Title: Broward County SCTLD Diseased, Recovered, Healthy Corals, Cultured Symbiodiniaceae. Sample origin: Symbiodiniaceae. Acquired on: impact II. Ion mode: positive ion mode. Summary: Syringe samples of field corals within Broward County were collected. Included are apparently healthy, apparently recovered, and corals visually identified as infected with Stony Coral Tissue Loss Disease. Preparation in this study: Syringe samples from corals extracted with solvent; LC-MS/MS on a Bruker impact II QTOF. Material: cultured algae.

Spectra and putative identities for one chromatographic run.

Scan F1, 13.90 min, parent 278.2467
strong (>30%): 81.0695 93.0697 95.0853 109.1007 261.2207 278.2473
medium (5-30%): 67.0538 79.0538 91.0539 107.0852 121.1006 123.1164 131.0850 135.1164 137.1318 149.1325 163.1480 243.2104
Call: Composition C18H32NO+; not identified further. (p = 0.96).
Assigned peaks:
67.0538 C5H7+
79.0538 C6H7+
81.0695 C6H9+
91.0539 C7H7+
93.0697 C7H9+
95.0853 C7H11+
107.0852 C8H11+
109.1007 C8H13+
121.1006 C9H13+
123.1164 C9H15+
131.0850 C10H11+
135.1164 C10H15+
137.1318 C10H17+
149.1325 C11H17+
163.1480 C12H19+
243.2104 C18H27+
261.2207 C18H29O+
278.2473 C18H32NO+ precursor

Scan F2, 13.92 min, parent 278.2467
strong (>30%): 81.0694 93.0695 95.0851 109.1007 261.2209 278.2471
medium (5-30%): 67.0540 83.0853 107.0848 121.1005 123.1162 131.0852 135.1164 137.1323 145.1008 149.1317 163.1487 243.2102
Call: Composition C18H32NO+; not identified further. (p = 0.96).
Assigned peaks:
67.0540 C5H7+
81.0694 C6H9+
83.0853 C6H11+
93.0695 C7H9+
95.0851 C7H11+
107.0848 C8H11+
109.1007 C8H13+
121.1005 C9H13+
123.1162 C9H15+
131.0852 C10H11+
135.1164 C10H15+
137.1323 C10H17+
145.1008 C11H13+
149.1317 C11H17+
163.1487 C12H19+
243.2102 C18H27+
261.2209 C18H29O+
278.2471 C18H32NO+ precursor

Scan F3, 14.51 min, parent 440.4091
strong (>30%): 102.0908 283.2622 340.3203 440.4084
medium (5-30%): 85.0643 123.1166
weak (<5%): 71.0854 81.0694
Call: Likely formula C27H53NO3 ([M+H]+, ion C27H54NO3+). (p = 0.95).
Ranked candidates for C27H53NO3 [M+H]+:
CCCCCCCCCCCCCCCC(=O)OCCN1C(C)(C)CC(O)CC1(C)C (in silico), p=0.20
none of these, p=0.80
Assigned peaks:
81.0694 C6H9+
85.0643 C5H9O+
102.0908 C5H12NO+
123.1166 C9H15+
283.2622 C18H35O2+
340.3203 C21H42NO2+
440.4084 C27H54NO3+ precursor

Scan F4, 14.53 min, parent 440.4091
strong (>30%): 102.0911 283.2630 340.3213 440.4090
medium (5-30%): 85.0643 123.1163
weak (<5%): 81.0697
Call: Likely formula C27H53NO3 ([M+H]+, ion C27H54NO3+). (p = 0.95).
Ranked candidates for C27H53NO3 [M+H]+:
CCCCCCCCCCCCCCCC(=O)OCCN1C(C)(C)CC(O)CC1(C)C (in silico), p=0.20
none of these, p=0.80
Assigned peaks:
81.0697 C6H9+
85.0643 C5H9O+
102.0911 C5H12NO+
123.1163 C9H15+
283.2630 C18H35O2+
340.3213 C21H42NO2+
440.4090 C27H54NO3+ precursor

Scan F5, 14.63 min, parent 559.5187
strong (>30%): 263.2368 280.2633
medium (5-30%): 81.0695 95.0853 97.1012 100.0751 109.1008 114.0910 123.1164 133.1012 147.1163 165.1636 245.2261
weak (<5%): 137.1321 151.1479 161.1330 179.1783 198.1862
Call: Composition C36H67N2O2+; not identified further. (p = 0.99).
Assigned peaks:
81.0695 C6H9+
95.0853 C7H11+
97.1012 C7H13+
100.0751 C5H10NO+
109.1008 C8H13+
114.0910 C6H12NO+
123.1164 C9H15+
133.1012 C10H13+
147.1163 C11H15+
151.1479 C11H19+
161.1330 C12H17+
165.1636 C12H21+
179.1783 C13H23+
245.2261 C18H29+
263.2368 C18H31O+
280.2633 C18H34NO+

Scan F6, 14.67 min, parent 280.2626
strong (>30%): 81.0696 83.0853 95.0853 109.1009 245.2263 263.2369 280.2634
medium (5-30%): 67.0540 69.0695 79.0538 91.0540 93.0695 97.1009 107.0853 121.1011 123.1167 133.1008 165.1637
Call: Composition C18H34NO+; not identified further. (p = 1.00).
Assigned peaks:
67.0540 C5H7+
69.0695 C5H9+
79.0538 C6H7+
81.0696 C6H9+
83.0853 C6H11+
91.0540 C7H7+
93.0695 C7H9+
95.0853 C7H11+
97.1009 C7H13+
107.0853 C8H11+
109.1009 C8H13+
121.1011 C9H13+
123.1167 C9H15+
133.1008 C10H13+
165.1637 C12H21+
245.2263 C18H29+
263.2369 C18H31O+
280.2634 C18H34NO+ precursor

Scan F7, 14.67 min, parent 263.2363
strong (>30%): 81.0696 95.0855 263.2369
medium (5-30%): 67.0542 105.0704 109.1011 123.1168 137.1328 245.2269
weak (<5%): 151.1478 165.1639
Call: Composition C18H31O+; not identified further. (p = 1.00) Co-elutes with F5, which gives this ion as a fragment: possibly formed in the source.
Assigned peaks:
67.0542 C5H7+
81.0696 C6H9+
95.0855 C7H11+
105.0704 C8H9+
109.1011 C8H13+
123.1168 C9H15+
137.1328 C10H17+
151.1478 C11H19+
165.1639 C12H21+
245.2269 C18H29+
263.2369 C18H31O+ precursor

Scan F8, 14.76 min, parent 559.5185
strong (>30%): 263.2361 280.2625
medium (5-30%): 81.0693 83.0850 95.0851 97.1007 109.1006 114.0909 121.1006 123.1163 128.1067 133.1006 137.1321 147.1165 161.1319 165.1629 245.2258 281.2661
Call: Composition C36H67N2O2+; not identified further. (p = 0.97).
Assigned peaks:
81.0693 C6H9+
83.0850 C6H11+
95.0851 C7H11+
97.1007 C7H13+
109.1006 C8H13+
114.0909 C6H12NO+
121.1006 C9H13+
123.1163 C9H15+
128.1067 C7H14NO+
133.1006 C10H13+
137.1321 C10H17+
147.1165 C11H15+
161.1319 C12H17+
165.1629 C12H21+
245.2258 C18H29+
263.2361 C18H31O+
280.2625 C18H34NO+

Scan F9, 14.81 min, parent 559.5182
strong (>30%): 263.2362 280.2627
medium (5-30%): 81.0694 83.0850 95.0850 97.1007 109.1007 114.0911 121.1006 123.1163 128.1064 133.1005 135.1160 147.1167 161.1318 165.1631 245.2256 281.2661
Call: Composition C36H67N2O2+; not identified further. (p = 0.97).
Assigned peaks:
81.0694 C6H9+
83.0850 C6H11+
95.0850 C7H11+
97.1007 C7H13+
109.1007 C8H13+
114.0911 C6H12NO+
121.1006 C9H13+
123.1163 C9H15+
128.1064 C7H14NO+
133.1005 C10H13+
135.1160 C10H15+
147.1167 C11H15+
161.1318 C12H17+
165.1631 C12H21+
245.2256 C18H29+
263.2362 C18H31O+
280.2627 C18H34NO+

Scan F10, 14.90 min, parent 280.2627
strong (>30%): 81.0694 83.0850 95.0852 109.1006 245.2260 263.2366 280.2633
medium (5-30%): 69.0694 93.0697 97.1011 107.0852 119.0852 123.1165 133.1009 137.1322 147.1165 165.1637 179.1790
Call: Composition C18H34NO+; not identified further. (p = 1.00).
Assigned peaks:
69.0694 C5H9+
81.0694 C6H9+
83.0850 C6H11+
93.0697 C7H9+
95.0852 C7H11+
97.1011 C7H13+
107.0852 C8H11+
109.1006 C8H13+
119.0852 C9H11+
123.1165 C9H15+
133.1009 C10H13+
137.1322 C10H17+
147.1165 C11H15+
165.1637 C12H21+
179.1790 C13H23+
245.2260 C18H29+
263.2366 C18H31O+
280.2633 C18H34NO+ precursor

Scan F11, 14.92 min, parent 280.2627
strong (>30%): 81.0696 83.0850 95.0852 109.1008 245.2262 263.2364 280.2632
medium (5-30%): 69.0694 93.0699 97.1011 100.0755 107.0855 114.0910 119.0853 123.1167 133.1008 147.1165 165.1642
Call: Composition C18H34NO+; not identified further. (p = 0.99).
Assigned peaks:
69.0694 C5H9+
81.0696 C6H9+
83.0850 C6H11+
93.0699 C7H9+
95.0852 C7H11+
97.1011 C7H13+
100.0755 C5H10NO+
107.0855 C8H11+
109.1008 C8H13+
114.0910 C6H12NO+
119.0853 C9H11+
123.1167 C9H15+
133.1008 C10H13+
147.1165 C11H15+
165.1642 C12H21+
245.2262 C18H29+
263.2364 C18H31O+
280.2632 C18H34NO+ precursor

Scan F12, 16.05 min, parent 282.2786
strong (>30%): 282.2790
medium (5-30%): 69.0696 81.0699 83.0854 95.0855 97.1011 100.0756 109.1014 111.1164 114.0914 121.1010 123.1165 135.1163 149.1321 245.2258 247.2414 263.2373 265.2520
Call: Level 3: C18H35NO | [M+H]+ | FA 18:1 amide or isomer.
Assigned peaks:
69.0696 C5H9+
81.0699 C6H9+
83.0854 C6H11+
95.0855 C7H11+
97.1011 C7H13+
100.0756 C5H10NO+
109.1014 C8H13+
111.1164 C8H15+
114.0914 C6H12NO+
121.1010 C9H13+
123.1165 C9H15+
135.1163 C10H15+
149.1321 C11H17+
247.2414 C18H31+
265.2520 C18H33O+
282.2790 C18H36NO+ precursor

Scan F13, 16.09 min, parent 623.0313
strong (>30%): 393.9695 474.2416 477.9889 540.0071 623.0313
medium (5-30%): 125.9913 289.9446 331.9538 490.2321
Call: Not annotated.

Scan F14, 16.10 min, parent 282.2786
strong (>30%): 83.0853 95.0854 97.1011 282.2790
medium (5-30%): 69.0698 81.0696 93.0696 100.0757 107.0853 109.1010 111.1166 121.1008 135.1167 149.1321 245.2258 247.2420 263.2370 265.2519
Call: Tentative: FA 18:1 amide (C18H35NO, [M+H]+).
Assigned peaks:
69.0698 C5H9+
81.0696 C6H9+
83.0853 C6H11+
93.0696 C7H9+
95.0854 C7H11+
97.1011 C7H13+
100.0757 C5H10NO+
107.0853 C8H11+
109.1010 C8H13+
111.1166 C8H15+
121.1008 C9H13+
135.1167 C10H15+
149.1321 C11H17+
247.2420 C18H31+
265.2519 C18H33O+
282.2790 C18H36NO+ precursor

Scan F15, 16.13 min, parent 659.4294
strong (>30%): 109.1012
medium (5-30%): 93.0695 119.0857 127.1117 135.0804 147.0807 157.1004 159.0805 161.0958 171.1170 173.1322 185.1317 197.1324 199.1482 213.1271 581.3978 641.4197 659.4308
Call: [M+H]+ of C42H58O6. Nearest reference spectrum Fucoxanthin, CC(=O)OC1CC(C)(C)C(=C=CC(C)=CC=CC(C)=CC=CC=C(C)C=CC=C(C)C(=O)CC23OC2(C)CC(O)CC3(C)C)C(C)(O)C1; the fit is partial, so an isomer is as likely.
Assigned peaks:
93.0695 C7H9+
109.1012 C8H13+
119.0857 C9H11+
127.1117 C8H15O+
135.0804 C9H11O+
147.0807 C10H11O+
157.1004 C12H13+
159.0805 C11H11O+
161.0958 C11H13O+
171.1170 C13H15+
173.1322 C13H17+
185.1317 C14H17+
197.1324 C15H17+
199.1482 C15H19+
213.1271 C15H17O+
659.4308 C42H59O6+ precursor

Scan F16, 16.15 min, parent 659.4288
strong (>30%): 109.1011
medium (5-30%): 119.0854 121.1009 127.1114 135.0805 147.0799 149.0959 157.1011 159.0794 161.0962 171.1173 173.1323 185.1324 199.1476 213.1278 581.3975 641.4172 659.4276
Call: [M+H]+ of C42H58O6. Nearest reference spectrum Fucoxanthin, CC(=O)OC1CC(C)(C)C(=C=CC(C)=CC=CC(C)=CC=CC=C(C)C=CC=C(C)C(=O)CC23OC2(C)CC(O)CC3(C)C)C(C)(O)C1; the fit is partial, so an isomer is as likely.
Assigned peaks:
109.1011 C8H13+
119.0854 C9H11+
121.1009 C9H13+
127.1114 C8H15O+
135.0805 C9H11O+
147.0799 C10H11O+
149.0959 C10H13O+
157.1011 C12H13+
159.0794 C11H11O+
161.0962 C11H13O+
171.1173 C13H15+
173.1323 C13H17+
185.1324 C14H17+
199.1476 C15H19+
213.1278 C15H17O+
659.4276 C42H59O6+ precursor

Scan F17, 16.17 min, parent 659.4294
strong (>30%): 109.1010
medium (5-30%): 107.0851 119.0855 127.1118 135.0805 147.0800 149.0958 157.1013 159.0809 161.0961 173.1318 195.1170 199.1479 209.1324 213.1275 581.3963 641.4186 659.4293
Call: Level 3: C42H58O6 | [M+H]+ | Fucoxanthin or isomer | CC(=O)OC1CC(C)(C)C(=C=CC(C)=CC=CC(C)=CC=CC=C(C)C=CC=C(C)C(=O)CC23OC2(C)CC(O)CC3(C)C)C(C)(O)C1.
Assigned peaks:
107.0851 C8H11+
109.1010 C8H13+
119.0855 C9H11+
127.1118 C8H15O+
135.0805 C9H11O+
147.0800 C10H11O+
149.0958 C10H13O+
157.1013 C12H13+
159.0809 C11H11O+
161.0961 C11H13O+
173.1318 C13H17+
195.1170 C15H15+
199.1479 C15H19+
209.1324 C16H17+
213.1275 C15H17O+
659.4293 C42H59O6+ precursor

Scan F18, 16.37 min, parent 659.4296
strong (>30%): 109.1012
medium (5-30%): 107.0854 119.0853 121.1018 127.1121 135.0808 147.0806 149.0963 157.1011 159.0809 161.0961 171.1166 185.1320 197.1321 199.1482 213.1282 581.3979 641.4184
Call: C42H58O6, seen as [M+H]+. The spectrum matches Fucoxanthin, CC(=O)OC1CC(C)(C)C(=C=CC(C)=CC=CC(C)=CC=CC=C(C)C=CC=C(C)C(=O)CC23OC2(C)CC(O)CC3(C)C)C(C)(O)C1 (MSI level 2).
Assigned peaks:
107.0854 C8H11+
109.1012 C8H13+
119.0853 C9H11+
121.1018 C9H13+
127.1121 C8H15O+
135.0808 C9H11O+
147.0806 C10H11O+
149.0963 C10H13O+
157.1011 C12H13+
159.0809 C11H11O+
161.0961 C11H13O+
171.1166 C13H15+
185.1320 C14H17+
197.1321 C15H17+
199.1482 C15H19+
213.1282 C15H17O+

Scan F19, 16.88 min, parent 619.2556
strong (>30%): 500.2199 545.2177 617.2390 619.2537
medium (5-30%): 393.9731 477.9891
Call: Unassigned.

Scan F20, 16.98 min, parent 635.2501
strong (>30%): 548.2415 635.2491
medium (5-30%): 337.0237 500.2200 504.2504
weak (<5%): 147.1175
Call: No annotation.

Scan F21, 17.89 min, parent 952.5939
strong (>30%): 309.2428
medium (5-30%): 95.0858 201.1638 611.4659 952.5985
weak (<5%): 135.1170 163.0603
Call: Not annotated.

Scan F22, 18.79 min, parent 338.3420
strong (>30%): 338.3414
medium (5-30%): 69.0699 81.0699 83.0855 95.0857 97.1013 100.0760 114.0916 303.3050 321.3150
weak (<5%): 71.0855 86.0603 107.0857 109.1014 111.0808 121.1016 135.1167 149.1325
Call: Tentative: FA 22:1 amide (C22H43NO, [M+H]+).
Assigned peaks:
69.0699 C5H9+
71.0855 C5H11+
81.0699 C6H9+
83.0855 C6H11+
86.0603 C4H8NO+
95.0857 C7H11+
97.1013 C7H13+
100.0760 C5H10NO+
107.0857 C8H11+
109.1014 C8H13+
111.0808 C7H11O+
114.0916 C6H12NO+
121.1016 C9H13+
135.1167 C10H15+
149.1325 C11H17+
303.3050 C22H39+
321.3150 C22H41O+
338.3414 C22H44NO+ precursor

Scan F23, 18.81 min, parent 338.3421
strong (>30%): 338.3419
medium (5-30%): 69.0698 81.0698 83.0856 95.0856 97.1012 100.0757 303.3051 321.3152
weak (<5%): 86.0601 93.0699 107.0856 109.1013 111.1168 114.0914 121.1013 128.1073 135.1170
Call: [M+H]+ of FA 22:1 amide, C22H43NO; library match, given at the level the spectrum supports.
Assigned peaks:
69.0698 C5H9+
81.0698 C6H9+
83.0856 C6H11+
86.0601 C4H8NO+
93.0699 C7H9+
95.0856 C7H11+
97.1012 C7H13+
100.0757 C5H10NO+
107.0856 C8H11+
109.1013 C8H13+
111.1168 C8H15+
114.0914 C6H12NO+
121.1013 C9H13+
128.1073 C7H14NO+
135.1170 C10H15+
303.3051 C22H39+
321.3152 C22H41O+
338.3419 C22H44NO+ precursor

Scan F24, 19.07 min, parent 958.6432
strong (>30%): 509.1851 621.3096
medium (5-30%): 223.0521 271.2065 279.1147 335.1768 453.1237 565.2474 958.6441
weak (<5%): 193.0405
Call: Not annotated.

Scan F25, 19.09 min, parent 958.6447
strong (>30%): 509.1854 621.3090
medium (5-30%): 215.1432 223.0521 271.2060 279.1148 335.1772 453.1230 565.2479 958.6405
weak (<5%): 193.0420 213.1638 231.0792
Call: No confident match or formula.

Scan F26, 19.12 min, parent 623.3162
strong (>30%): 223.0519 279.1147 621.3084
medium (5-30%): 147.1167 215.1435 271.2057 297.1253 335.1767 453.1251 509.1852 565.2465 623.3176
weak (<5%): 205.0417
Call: Not annotated.

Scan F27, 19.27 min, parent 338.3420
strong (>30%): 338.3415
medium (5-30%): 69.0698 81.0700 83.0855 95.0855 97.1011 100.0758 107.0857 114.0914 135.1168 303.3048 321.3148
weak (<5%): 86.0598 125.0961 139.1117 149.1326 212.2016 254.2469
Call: Level 3: C22H43NO | [M+H]+ | FA 22:1 amide or isomer.
Assigned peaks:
81.0700 C6H9+
83.0855 C6H11+
86.0598 C4H8NO+
95.0855 C7H11+
97.1011 C7H13+
100.0758 C5H10NO+
107.0857 C8H11+
114.0914 C6H12NO+
125.0961 C8H13O+
135.1168 C10H15+
139.1117 C9H15O+
149.1326 C11H17+
212.2016 C13H26NO+
254.2469 C16H32NO+
303.3048 C22H39+
321.3148 C22H41O+
338.3415 C22H44NO+ precursor

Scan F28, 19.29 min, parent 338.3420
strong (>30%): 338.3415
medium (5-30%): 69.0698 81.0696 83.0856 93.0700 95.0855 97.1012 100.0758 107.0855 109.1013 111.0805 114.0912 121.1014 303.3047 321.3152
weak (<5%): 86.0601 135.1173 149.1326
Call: Tentative: FA 22:1 amide (C22H43NO, [M+H]+).
Assigned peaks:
69.0698 C5H9+
81.0696 C6H9+
83.0856 C6H11+
86.0601 C4H8NO+
93.0700 C7H9+
95.0855 C7H11+
97.1012 C7H13+
100.0758 C5H10NO+
107.0855 C8H11+
109.1013 C8H13+
111.0805 C7H11O+
114.0912 C6H12NO+
121.1014 C9H13+
135.1173 C10H15+
149.1326 C11H17+
303.3047 C22H39+
321.3152 C22H41O+
338.3415 C22H44NO+ precursor

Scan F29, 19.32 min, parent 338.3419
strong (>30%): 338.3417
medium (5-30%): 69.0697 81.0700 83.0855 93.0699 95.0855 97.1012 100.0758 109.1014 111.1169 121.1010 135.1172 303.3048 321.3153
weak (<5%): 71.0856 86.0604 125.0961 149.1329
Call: C22H43NO, [M+H]+: FA 22:1 amide or an isomer (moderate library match).
Assigned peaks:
69.0697 C5H9+
71.0856 C5H11+
81.0700 C6H9+
83.0855 C6H11+
86.0604 C4H8NO+
93.0699 C7H9+
95.0855 C7H11+
97.1012 C7H13+
100.0758 C5H10NO+
109.1014 C8H13+
111.1169 C8H15+
121.1010 C9H13+
125.0961 C8H13O+
135.1172 C10H15+
149.1329 C11H17+
303.3048 C22H39+
321.3153 C22H41O+
338.3417 C22H44NO+ precursor
